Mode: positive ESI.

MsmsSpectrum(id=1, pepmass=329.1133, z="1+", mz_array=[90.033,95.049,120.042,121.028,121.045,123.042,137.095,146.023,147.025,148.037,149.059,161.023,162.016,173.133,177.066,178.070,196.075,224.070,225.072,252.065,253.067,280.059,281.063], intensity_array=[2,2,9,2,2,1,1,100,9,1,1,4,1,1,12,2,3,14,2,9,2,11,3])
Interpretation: Ion C17H17N2O5+, likely [M+H]+ of C17H16N2O5; structure open. Estimated probability 0.90. Eluted at 165 s.
Assigned peaks: 280.059 C16H10NO4+ | 252.065 C15H10NO3+ | 224.070 C14H10NO2+ | 177.066 C9H9N2O2+ | 161.023 C9H5O3+

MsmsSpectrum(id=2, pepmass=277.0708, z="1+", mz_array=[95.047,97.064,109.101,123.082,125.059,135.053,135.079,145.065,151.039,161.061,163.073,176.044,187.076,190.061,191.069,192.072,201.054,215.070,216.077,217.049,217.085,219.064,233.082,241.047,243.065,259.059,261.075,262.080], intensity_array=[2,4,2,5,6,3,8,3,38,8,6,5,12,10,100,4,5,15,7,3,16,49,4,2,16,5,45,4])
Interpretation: Best ion formula, uncertain: C14H13O6+. Estimated probability 0.58. Eluted at 169 s.
Assigned peaks: 259.059 C14H11O5+ | 219.064 C12H11O4+ | 215.070 C13H11O3+ | 201.054 C12H9O3+ | 191.069 C11H11O3+ | 190.061 C11H10O3+• | 187.076 C12H11O2+ | 151.039 C8H7O3+ | 125.059 C7H9O2+ | 97.064 C6H9O+

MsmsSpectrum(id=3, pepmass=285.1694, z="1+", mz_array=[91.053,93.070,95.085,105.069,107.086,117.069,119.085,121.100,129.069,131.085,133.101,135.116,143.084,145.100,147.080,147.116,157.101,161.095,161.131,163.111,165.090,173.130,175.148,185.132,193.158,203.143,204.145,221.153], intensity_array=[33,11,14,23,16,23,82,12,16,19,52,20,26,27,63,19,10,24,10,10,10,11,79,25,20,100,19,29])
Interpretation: Composition C15H25O5+; not identified further. Estimated probability 1.00. Eluted at 174 s.
Assigned peaks: 221.153 C14H21O2+ | 203.143 C14H19O+ | 193.158 C13H21O+ | 185.132 C14H17+ | 175.148 C13H19+ | 165.090 C10H13O2+ | 163.111 C11H15O+ | 161.131 C12H17+ | 157.101 C12H13+ | 147.116 C11H15+ | 147.080 C10H11O+ | 145.100 C11H13+ | 143.084 C11H11+ | 135.116 C10H15+ | 133.101 C10H13+ | 131.085 C10H11+ | 129.069 C10H9+ | 121.100 C9H13+ | 119.085 C9H11+ | 117.069 C9H9+ | 107.086 C8H11+ | 105.069 C8H9+ | 95.085 C7H11+ | 93.070 C7H9+ | 91.053 C7H7+

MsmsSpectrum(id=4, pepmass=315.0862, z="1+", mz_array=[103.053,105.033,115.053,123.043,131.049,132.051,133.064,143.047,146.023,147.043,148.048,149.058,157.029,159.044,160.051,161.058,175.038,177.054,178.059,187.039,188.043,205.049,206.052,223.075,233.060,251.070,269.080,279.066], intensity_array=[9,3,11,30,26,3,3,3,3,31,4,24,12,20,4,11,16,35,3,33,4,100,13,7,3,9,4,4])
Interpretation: Ion C17H15O6+, likely [M+H]+ of C17H14O6; structure open. Estimated probability 0.98. Eluted at 176 s.
Structure candidates for C17H14O6 [M+H]+, most likely first: 30% Eutypoid E, O=C1OCC(Cc2ccc(O)c(O)c2)=C1c1cc(O)cc(O)c1 | 8% O=C1OC(c2ccc(O)c(O)c2)CC1=Cc1ccc(O)c(O)c1 | 6% O=C1OCC(Cc2ccc(O)c(O)c2)=C1c1ccc(O)c(O)c1 (in silico) | 4% O=C(O)C1=Cc2ccc(O)c(O)c2CC1c1ccc(O)c(O)c1 | 52% other
Assigned peaks: 251.070 C16H11O3+ | 223.075 C15H11O2+ | 205.049 C11H9O4+ | 187.039 C11H7O3+ | 177.054 C10H9O3+ | 175.038 C10H7O3+ | 161.058 C10H9O2+ | 159.044 C10H7O2+ | 149.058 C9H9O2+ | 147.043 C9H7O2+ | 131.049 C9H7O+ | 115.053 C9H7+ | 103.053 C8H7+

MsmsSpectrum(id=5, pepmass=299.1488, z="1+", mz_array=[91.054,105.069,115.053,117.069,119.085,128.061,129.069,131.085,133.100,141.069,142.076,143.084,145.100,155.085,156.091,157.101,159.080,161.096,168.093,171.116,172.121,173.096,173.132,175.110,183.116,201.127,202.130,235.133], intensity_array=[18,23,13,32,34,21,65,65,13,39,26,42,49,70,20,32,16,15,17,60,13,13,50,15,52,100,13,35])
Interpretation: Ion C15H23O6+, likely [M+H]+ of C15H22O6; structure open. Estimated probability 0.94. Eluted at 187 s.
Assigned peaks: 235.133 C14H19O3+ | 201.127 C14H17O+ | 183.116 C14H15+ | 175.110 C12H15O+ | 173.132 C13H17+ | 173.096 C12H13O+ | 171.116 C13H15+ | 168.093 C13H12+• | 161.096 C11H13O+ | 159.080 C11H11O+ | 157.101 C12H13+ | 155.085 C12H11+ | 145.100 C11H13+ | 142.076 C11H10+• | 141.069 C11H9+ | 131.085 C10H11+ | 129.069 C10H9+ | 128.061 C10H8+• | 119.085 C9H11+ | 117.069 C9H9+ | 115.053 C9H7+ | 105.069 C8H9+ | 91.054 C7H7+

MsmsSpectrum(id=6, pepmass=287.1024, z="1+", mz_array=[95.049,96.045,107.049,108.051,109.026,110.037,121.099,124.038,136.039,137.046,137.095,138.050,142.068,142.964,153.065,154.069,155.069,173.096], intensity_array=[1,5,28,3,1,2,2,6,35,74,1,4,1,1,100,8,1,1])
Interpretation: Ion C15H15N2O4+, likely [M+H]+ of C15H14N2O4; structure open. Estimated probability 0.74. Eluted at 188 s.
Assigned peaks: 153.065 C7H9N2O2+ | 137.046 C7H7NO2+• | 136.039 C7H6NO2+ | 124.038 C6H6NO2+ | 107.049 C7H7O+ | 96.045 C5H6NO+

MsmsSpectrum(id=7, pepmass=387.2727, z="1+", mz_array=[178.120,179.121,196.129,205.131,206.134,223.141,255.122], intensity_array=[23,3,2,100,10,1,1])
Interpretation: Composition C20H36N4NaO2+; not identified further. Estimated probability 0.98. Eluted at 195 s.
Assigned peaks: 205.131 C10H18N2NaO+ | 178.120 C9H17NNaO+

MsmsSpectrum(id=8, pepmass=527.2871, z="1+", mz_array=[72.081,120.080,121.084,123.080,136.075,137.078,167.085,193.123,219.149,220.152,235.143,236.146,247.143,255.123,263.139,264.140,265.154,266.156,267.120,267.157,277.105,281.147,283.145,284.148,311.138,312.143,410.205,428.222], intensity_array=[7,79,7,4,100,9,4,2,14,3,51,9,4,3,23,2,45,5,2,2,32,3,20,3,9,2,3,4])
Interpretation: Ion C28H39N4O6+, likely [M+H]+ of C28H38N4O6; structure open. Class: Polypeptides. Estimated probability 0.99. Eluted at 202 s.
Structure candidates for C28H38N4O6 [M+H]+, most likely first: 19% CC(C)C(N)C(=O)NC(Cc1ccc(O)cc1)C(=O)NC(Cc1ccccc1)C(=O)NC(C(=O)O)C(C)C (in silico) | 81% other
Assigned peaks: 311.138 C18H19N2O3+ | 277.105 C13H15N3O4+• | 265.154 C14H21N2O3+ | 235.143 C13H19N2O2+ | 219.149 C13H19N2O+ | 136.075 C8H10NO+ | 120.080 C8H10N+ | 72.081 C4H10N+

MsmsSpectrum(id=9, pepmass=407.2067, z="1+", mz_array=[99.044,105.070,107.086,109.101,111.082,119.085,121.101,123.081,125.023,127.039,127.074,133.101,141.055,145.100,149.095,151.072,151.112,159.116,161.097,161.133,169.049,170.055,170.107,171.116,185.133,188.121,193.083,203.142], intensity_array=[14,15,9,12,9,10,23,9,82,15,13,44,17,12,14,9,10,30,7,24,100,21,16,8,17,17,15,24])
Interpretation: Ion C22H31O7+, likely [M+H]+ of C22H30O7; structure open. Estimated probability 0.91. Eluted at 203 s.
Assigned peaks: 203.142 C14H19O+ | 171.116 C13H15+ | 170.107 C13H14+• | 169.049 C8H9O4+ | 161.133 C12H17+ | 159.116 C12H15+ | 151.112 C10H15O+ | 149.095 C10H13O+ | 145.100 C11H13+ | 141.055 C7H9O3+ | 133.101 C10H13+ | 127.039 C6H7O3+ | 125.023 C6H5O3+ | 121.101 C9H13+ | 119.085 C9H11+ | 109.101 C8H13+ | 105.070 C8H9+ | 99.044 C5H7O2+

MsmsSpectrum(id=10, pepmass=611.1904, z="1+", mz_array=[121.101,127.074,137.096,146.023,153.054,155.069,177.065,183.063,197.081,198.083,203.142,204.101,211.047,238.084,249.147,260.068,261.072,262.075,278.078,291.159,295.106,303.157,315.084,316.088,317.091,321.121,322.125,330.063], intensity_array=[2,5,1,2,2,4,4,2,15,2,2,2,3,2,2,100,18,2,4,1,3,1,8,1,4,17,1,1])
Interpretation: Composition C34H28N4NaO6+; not identified further. Another ion of the same compound would help confirm this. Estimated probability 0.91. Eluted at 213 s.
Assigned peaks: 278.078 C15H13NNaO3+ | 127.074 C7H11O2+

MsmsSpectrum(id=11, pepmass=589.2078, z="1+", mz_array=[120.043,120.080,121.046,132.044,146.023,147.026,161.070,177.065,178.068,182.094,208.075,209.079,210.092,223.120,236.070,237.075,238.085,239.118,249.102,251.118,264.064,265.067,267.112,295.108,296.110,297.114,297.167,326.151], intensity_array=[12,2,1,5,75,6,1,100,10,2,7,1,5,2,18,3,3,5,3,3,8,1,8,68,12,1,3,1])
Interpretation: Composition C34H29N4O6+; not identified further. Class: Benzodiazepines. Estimated probability 0.93. Eluted at 216 s.
Assigned peaks: 267.112 C16H15N2O2+ | 264.064 C16H10NO3+ | 239.118 C15H15N2O+ | 236.070 C15H10NO2+ | 208.075 C14H10NO+ | 177.065 C9H9N2O2+ | 132.044 C8H6NO+ | 120.043 C7H6NO+

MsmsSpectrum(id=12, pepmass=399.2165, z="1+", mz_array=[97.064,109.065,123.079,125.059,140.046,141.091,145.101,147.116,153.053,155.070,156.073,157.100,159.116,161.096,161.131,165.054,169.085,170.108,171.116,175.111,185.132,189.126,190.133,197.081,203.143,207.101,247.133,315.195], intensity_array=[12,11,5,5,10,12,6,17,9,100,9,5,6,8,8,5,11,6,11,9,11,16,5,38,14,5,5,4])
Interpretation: Composition C24H31O5+; not identified further. Class: Fatty Acyls. Estimated probability 1.00. Eluted at 218 s.
Structure candidates, most likely first: 22% Penicyrone B, COc1c(C)c(C(C)(O)C=C(C)C(O)C(C)=CC2(C)OC(C)C3(C)OC23)oc(=O)c1C as [M+H-2H2O]+ | 19% Verrucosidin, COc1c(C)c(C2(C)OC2C(C)=CC(C)=CC2(C)OC(C)C3(C)OC23)oc(=O)c1C as [M+H-H2O]+ | 16% Verrucosidinol, COc1c(C)c(C(C)(O)C(O)C(C)=CC(C)=CC2(C)OC(C)C3(C)OC23)oc(=O)c1C as [M+H-2H2O]+ | 43% other
Assigned peaks: 315.195 C20H27O3+ | 207.101 C12H15O3+ | 203.143 C14H19O+ | 189.126 C13H17O+ | 185.132 C14H17+ | 175.111 C12H15O+ | 171.116 C13H15+ | 169.085 C9H13O3+ | 165.054 C9H9O3+ | 161.131 C12H17+ | 161.096 C11H13O+ | 159.116 C12H15+ | 157.100 C12H13+ | 155.070 C8H11O3+ | 153.053 C8H9O3+ | 147.116 C11H15+ | 145.101 C11H13+ | 141.091 C8H13O2+ | 140.046 C7H8O3+• | 125.059 C7H9O2+ | 109.065 C7H9O+ | 97.064 C6H9O+

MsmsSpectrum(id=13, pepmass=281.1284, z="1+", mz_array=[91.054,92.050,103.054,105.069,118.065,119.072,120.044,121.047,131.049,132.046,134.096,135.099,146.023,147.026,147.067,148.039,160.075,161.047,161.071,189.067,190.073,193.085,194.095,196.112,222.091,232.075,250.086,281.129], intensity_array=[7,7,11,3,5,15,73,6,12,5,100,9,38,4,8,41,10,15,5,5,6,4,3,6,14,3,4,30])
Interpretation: C17H16N2O2, seen as [M+H]+. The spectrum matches cyclopeptine, c1(CC2C(O)=Nc3ccccc3C(=O)N2C)ccccc1 (MSI level 2). Belongs to Organoheterocyclic compounds > Benzodiazepines. Eluted at 219 s.
Assigned peaks: 281.129 precursor | 250.086 C16H12NO2+ | 222.091 C15H12NO+ | 196.112 C14H14N+ | 194.095 C14H12N+ | 161.047 C9H7NO2+• | 160.075 C10H10NO+ | 148.039 C8H6NO2+ | 134.096 C9H12N+ | 131.049 C9H7O+ | 120.044 C7H6NO+ | 119.072 C8H9N+• | 118.065 C8H8N+ | 105.069 C8H9+ | 103.054 C8H7+ | 92.050 C6H6N+ | 91.054 C7H7+ benzyl/tropylium

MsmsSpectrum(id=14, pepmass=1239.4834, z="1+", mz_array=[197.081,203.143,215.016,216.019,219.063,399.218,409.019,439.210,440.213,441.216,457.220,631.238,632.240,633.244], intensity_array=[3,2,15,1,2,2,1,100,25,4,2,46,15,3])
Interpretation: Ion C60H80NaO26+, likely [2M+Na]+ of C30H40O13; structure open. Another ion of the same compound would help confirm this. Estimated probability 0.90. Eluted at 221 s.
Assigned peaks: 439.210 C26H31O6+ | 215.016 C6H8NaO7+

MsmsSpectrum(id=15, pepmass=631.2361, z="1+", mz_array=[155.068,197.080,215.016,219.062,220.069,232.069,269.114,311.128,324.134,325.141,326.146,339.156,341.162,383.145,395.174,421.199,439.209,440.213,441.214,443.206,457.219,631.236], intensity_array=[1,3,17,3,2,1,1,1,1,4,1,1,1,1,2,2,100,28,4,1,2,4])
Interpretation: Ion C30H40NaO13+, likely [M+Na]+ of C30H40O13; structure open. Estimated probability 0.97. Eluted at 223 s.
Assigned peaks: 631.236 precursor | 439.209 C26H31O6+ | 325.141 C18H22NaO4+

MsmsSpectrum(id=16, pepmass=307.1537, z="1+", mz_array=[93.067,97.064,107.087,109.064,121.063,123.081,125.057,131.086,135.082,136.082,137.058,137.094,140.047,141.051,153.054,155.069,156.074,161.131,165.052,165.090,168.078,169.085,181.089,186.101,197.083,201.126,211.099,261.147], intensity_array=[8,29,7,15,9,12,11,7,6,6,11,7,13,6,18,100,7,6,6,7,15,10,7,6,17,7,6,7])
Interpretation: Composition C17H23O5+; not identified further. Estimated probability 0.95. Eluted at 226 s.
Assigned peaks: 261.147 C16H21O3+ | 201.126 C14H17O+ | 169.085 C9H13O3+ | 168.078 C9H12O3+• | 165.090 C10H13O2+ | 155.069 C8H11O3+ | 153.054 C8H9O3+ | 140.047 C7H8O3+• | 137.058 C8H9O2+ | 131.086 C10H11+ | 109.064 C7H9O+ | 97.064 C6H9O+

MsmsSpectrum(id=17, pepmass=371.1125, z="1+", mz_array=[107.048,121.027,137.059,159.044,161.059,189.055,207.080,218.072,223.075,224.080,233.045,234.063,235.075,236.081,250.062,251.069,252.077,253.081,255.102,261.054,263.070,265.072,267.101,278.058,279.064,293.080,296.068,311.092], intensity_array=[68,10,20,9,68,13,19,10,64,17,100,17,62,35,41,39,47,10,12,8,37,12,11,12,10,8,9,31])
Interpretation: [M+H]+ of methyl 3-(4-hydroxyphenyl)-2-[(4-hydroxyphenyl)methyl]-4-methoxy-5-oxofuran-2-carboxylate (C20H18O7); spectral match. COC(=O)C1(Cc2ccc(O)cc2)OC(=O)C(OC)=C1c1ccc(O)cc1 Isomers are not excluded. Class: Lipids and lipid-like molecules > Fatty Acyls. Eluted at 230 s.
Assigned peaks: 293.080 C18H13O4+ | 279.064 C17H11O4+ | 267.101 C17H15O3+ | 263.070 C17H11O3+ | 261.054 C17H9O3+ | 252.077 C16H12O3+• | 251.069 C16H11O3+ | 250.062 C16H10O3+• | 236.081 C16H12O2+• | 235.075 C16H11O2+ | 223.075 C15H11O2+ | 218.072 C16H10O+• | 207.080 C15H11O+ | 161.059 C10H9O2+ | 159.044 C10H7O2+ | 137.059 C8H9O2+ | 121.027 C7H5O2+ | 107.048 C7H7O+ hydroxybenzyl

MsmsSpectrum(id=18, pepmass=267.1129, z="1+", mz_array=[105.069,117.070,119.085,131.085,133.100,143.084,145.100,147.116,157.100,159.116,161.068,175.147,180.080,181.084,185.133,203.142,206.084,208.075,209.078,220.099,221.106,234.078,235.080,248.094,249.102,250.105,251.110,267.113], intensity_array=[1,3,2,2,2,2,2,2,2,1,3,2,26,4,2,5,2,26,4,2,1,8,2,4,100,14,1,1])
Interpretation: Ion C16H15N2O2+, likely [M+H]+ of C16H14N2O2; structure open. Estimated probability 0.98. Eluted at 230 s.
Assigned peaks: 267.113 precursor | 249.102 C16H13N2O+ | 208.075 C14H10NO+ | 180.080 C13H10N+

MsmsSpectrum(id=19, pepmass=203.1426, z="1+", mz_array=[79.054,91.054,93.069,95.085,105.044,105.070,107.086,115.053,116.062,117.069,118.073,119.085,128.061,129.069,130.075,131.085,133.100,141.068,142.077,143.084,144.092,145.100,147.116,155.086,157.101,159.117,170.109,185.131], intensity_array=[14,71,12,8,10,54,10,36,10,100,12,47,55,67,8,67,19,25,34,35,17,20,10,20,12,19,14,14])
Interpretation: Composition C14H19O+; not identified further. Estimated probability 1.00. Eluted at 233 s.
Assigned peaks: 185.131 C14H17+ | 170.109 C13H14+• | 159.117 C12H15+ | 157.101 C12H13+ | 155.086 C12H11+ | 147.116 C11H15+ | 145.100 C11H13+ | 144.092 C11H12+• | 143.084 C11H11+ | 142.077 C11H10+• | 133.100 C10H13+ | 131.085 C10H11+ | 129.069 C10H9+ | 128.061 C10H8+• | 119.085 C9H11+ | 117.069 C9H9+ | 116.062 C9H8+• | 115.053 C9H7+ | 107.086 C8H11+ | 105.070 C8H9+ | 95.085 C7H11+ | 93.069 C7H9+ | 91.054 C7H7+ | 79.054 C6H7+

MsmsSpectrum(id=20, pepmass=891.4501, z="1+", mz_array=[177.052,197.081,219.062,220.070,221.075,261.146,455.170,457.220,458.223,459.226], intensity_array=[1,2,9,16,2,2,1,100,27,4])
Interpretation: Composition C48H68NaO14+; not identified further. Estimated probability 1.00. Eluted at 235 s.
Assigned peaks: 457.220 C26H33O7+ | 220.070 C10H13NaO4+• | 219.062 C10H12NaO4+

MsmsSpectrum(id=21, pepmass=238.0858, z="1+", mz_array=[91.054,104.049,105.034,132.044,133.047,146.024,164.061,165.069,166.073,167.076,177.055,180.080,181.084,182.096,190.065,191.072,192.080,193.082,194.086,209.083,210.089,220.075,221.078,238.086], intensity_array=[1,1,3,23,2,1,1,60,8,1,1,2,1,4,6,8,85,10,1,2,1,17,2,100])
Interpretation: Neutral formula C15H11NO2 ([M+H]+); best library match Viridicatin, SMILES O=c1[nH]c2ccccc2c(-c2ccccc2)c1O. The spectrum does not separate it from O=c1[nH]c2ccccc2c(O)c1-c1ccccc1. (Organoheterocyclic compounds / Quinolines and derivatives). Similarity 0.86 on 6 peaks. Eluted at 242 s.
Assigned peaks: 238.086 precursor | 220.075 C15H10NO+ | 192.080 C14H10N+ | 182.096 C13H12N+ | 165.069 C13H9+ | 132.044 C8H6NO+ | 105.034 C7H5O+

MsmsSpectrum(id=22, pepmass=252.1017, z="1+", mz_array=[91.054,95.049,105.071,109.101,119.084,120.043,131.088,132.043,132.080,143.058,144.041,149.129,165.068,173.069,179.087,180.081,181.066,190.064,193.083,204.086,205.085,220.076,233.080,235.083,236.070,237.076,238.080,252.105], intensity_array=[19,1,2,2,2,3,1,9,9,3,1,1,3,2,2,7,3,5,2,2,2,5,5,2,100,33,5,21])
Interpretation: Ion C16H14NO2+, likely [M+H]+ of C16H13NO2; structure open. Estimated probability 0.93. Eluted at 243 s.
Structure candidates for C16H13NO2 [M+H]+, most likely first: 45% 3-O-Methylviridicatin, COc1c(-c2ccccc2)c2ccccc2[nH]c1=O | 55% other
Assigned peaks: 236.070 C15H10NO2+ | 190.064 C14H8N+ | 180.081 C13H10N+ | 132.080 C9H10N+ | 132.043 C8H6NO+ | 91.054 C7H7+

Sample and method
Listed for the study as a whole: Acremonium antarcticum, Acremonium blochii, Acremonium furcatum, Acremonium persicinum
Mass spectrometer: impact HD
Preparation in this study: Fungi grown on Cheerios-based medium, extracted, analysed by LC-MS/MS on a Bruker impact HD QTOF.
Medium: Cheerios-based medium
Method: LC-MS/MS, Bruker impact HD
Study: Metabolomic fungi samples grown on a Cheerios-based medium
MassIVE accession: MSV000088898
